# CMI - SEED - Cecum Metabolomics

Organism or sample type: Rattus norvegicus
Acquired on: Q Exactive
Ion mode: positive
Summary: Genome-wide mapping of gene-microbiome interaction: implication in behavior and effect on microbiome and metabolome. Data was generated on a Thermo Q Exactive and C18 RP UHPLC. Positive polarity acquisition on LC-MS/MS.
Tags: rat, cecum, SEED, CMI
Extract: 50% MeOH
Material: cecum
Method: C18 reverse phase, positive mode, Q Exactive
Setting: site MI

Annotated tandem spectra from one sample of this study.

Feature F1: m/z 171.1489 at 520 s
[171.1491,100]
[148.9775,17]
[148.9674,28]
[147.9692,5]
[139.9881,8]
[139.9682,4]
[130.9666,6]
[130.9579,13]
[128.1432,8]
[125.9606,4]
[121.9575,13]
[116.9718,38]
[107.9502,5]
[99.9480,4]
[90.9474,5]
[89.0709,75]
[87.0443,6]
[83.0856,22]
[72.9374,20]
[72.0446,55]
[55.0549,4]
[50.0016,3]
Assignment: C9H19N2O+; most likely C9H18N2O as [M+H]+. No structure assigned.
Structure candidates for C9H18N2O [M+H]+, most likely first: 0.31 3-Cyclohexyl-1,1-dimethylurea, CN(C)C(=O)NC1CCCCC1; 0.69 other
Peak assignments: 50.0016 C3N+; 55.0549 C4H7+; 72.0446 C3H6NO+ loss of C6H13N; 83.0856 C6H11+ loss of C3H8N2O; 89.0709 C3H9N2O+ loss of C6H10; 128.1432 C8H18N+ loss of HNCO; 171.1491 C9H19N2O+ precursor

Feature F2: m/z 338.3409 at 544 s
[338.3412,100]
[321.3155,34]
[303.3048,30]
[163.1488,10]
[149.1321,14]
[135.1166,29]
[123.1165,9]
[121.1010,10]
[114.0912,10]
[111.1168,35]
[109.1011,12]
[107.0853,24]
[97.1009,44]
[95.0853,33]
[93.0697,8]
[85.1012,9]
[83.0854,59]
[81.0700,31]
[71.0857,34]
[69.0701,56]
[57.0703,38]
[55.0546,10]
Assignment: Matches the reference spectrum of FA 22:1 amide: C22H43NO, ion [M+H]+.
Peak assignments: 55.0546 C4H7+; 57.0703 C4H9+; 69.0701 C5H9+; 71.0857 C5H11+; 81.0700 C6H9+; 83.0854 C6H11+; 85.1012 C6H13+; 93.0697 C7H9+; 95.0853 C7H11+; 97.1009 C7H13+; 107.0853 C8H11+; 109.1011 C8H13+; 111.1168 C8H15+; 114.0912 C6H12NO+; 121.1010 C9H13+; 123.1165 C9H15+; 135.1166 C10H15+; 149.1321 C11H17+; 163.1488 C12H19+; 303.3048 C22H39+ loss of H2O + NH3; 321.3155 C22H41O+ loss of NH3; 338.3412 C22H44NO+ precursor

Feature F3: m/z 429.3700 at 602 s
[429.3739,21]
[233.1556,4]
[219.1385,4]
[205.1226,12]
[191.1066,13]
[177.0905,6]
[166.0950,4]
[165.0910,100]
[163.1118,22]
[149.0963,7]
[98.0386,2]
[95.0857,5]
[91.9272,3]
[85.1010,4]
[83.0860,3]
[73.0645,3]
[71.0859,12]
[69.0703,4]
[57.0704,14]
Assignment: Composition C29H49O2+; not identified further.
Structure candidates, most likely first: 0.12 Cc1c(C)c2c(c(C)c1O)C=CC(C)(CCCC(C)CCCC(C)CCCC(C)C)O2 as [M+H]+; 0.09 Tocopherylquinone, CC1=C(C)C(=O)C(CCC(C)(O)CCCC(C)CCCC(C)CCCC(C)C)=C(C)C1=O as [M+H-H2O]+; 0.04 Cc1c(C)c2c(c(C)c1O)CCC(C)(CCCC(C)CCCC(C)CCCC(C)(C)O)O2 as [M+H-H2O]+; 0.03 13-hydroxy-alpha-tocopherol, Cc1c(C)c2c(c(C)c1O)CCC(C)(CCCC(C)CCCC(C)CCCC(C)CO)O2 as [M+H-H2O]+; 0.72 other
Peak assignments: 57.0704 C4H9+; 71.0859 C5H11+; 85.1010 C6H13+; 95.0857 C7H11+; 149.0963 C10H13O+; 163.1118 C11H15O+; 165.0910 C10H13O2+; 177.0905 C11H13O2+; 191.1066 C12H15O2+; 205.1226 C13H17O2+; 429.3739 C29H49O2+ precursor

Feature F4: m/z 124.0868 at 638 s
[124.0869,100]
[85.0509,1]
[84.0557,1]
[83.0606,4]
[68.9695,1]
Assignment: Composition C6H10N3+; not identified further.
Peak assignments: 83.0606 C4H7N2+ loss of C2H3N; 84.0557 C3H6N3+ loss of C3H4; 124.0869 C6H10N3+ precursor

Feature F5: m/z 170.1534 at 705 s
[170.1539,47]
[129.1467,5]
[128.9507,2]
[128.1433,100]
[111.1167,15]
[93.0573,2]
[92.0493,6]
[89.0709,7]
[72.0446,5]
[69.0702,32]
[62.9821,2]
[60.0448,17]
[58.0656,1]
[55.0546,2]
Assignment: Composition C10H20NO+; not identified further.
Peak assignments: 60.0448 C2H6NO+; 69.0702 C5H9+; 72.0446 C3H6NO+ loss of C7H14; 111.1167 C8H15+ loss of C2H5NO; 128.1433 C8H18N+ loss of C2H2O; 170.1539 C10H20NO+ precursor

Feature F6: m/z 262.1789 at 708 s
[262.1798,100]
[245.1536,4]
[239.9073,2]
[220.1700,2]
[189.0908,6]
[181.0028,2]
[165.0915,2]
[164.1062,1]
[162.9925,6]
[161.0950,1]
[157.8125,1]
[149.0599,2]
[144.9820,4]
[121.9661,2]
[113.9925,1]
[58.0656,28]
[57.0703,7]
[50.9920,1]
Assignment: Composition C16H24NO2+; not identified further.
Peak assignments: 57.0703 C4H9+; 58.0656 C3H8N+; 149.0599 C9H9O2+; 164.1062 C10H14NO+ loss of C6H10O; 165.0915 C10H13O2+ loss of C6H11N; 189.0908 C12H13O2+ loss of C4H11N; 220.1700 C14H22NO+ loss of C2H2O; 245.1536 C16H21O2+ loss of NH3; 262.1798 C16H24NO2+ precursor

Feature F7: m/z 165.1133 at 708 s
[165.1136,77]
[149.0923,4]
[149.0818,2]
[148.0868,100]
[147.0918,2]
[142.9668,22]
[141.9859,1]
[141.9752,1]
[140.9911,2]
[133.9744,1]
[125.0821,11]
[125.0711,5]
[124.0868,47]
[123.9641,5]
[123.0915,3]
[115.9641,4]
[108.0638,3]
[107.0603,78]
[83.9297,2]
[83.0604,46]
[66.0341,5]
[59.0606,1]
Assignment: Composition C8H13N4+; not identified further.
Peak assignments: 66.0341 C4H4N+ loss of C4H9N3; 83.0604 C4H7N2+ loss of C4H6N2; 107.0603 C6H7N2+ loss of C2H6N2; 124.0868 C6H10N3+ loss of C2H3N; 125.0821 C5H9N4+ loss of C3H4; 148.0868 C8H10N3+ loss of NH3; 165.1136 C8H13N4+ precursor

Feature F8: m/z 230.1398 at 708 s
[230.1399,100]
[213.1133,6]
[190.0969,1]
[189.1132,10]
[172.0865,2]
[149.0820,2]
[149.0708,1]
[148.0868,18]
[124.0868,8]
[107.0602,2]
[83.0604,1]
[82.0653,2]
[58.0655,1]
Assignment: Composition C12H16N5+; not identified further.
Peak assignments: 58.0655 C3H8N+; 82.0653 C5H8N+; 83.0604 C4H7N2+; 107.0602 C6H7N2+; 124.0868 C6H10N3+; 148.0868 C8H10N3+ loss of C4H6N2; 149.0820 C7H9N4+ loss of C5H7N; 172.0865 C10H10N3+ loss of C2H6N2; 189.1132 C10H13N4+ loss of C2H3N; 213.1133 C12H13N4+ loss of NH3; 230.1399 C12H16N5+ precursor

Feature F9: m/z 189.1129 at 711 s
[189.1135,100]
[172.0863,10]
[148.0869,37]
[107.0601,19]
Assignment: Composition C10H13N4+; not identified further. May be an in-source fragment.
Peak assignments: 107.0601 C6H7N2+ loss of C4H6N2; 148.0869 C8H10N3+ loss of C2H3N; 172.0863 C10H10N3+ loss of NH3; 189.1135 C10H13N4+ precursor

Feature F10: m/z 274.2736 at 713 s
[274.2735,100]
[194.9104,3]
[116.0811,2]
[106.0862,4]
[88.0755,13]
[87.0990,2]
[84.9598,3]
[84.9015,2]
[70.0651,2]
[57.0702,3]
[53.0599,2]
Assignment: Composition C16H36NO2+; not identified further.
Structure candidates, most likely first: 0.30 Palmitic acid, CCCCCCCCCCCCCCCC(=O)O as [M+NH4]+; 0.28 Lauryldiethanolamine, CCCCCCCCCCCCN(CCO)CCO as [M+H]+; 0.42 other
Peak assignments: 57.0702 C4H9+; 70.0651 C4H8N+; 88.0755 C4H10NO+; 106.0862 C4H12NO2+; 274.2735 C16H36NO2+ precursor
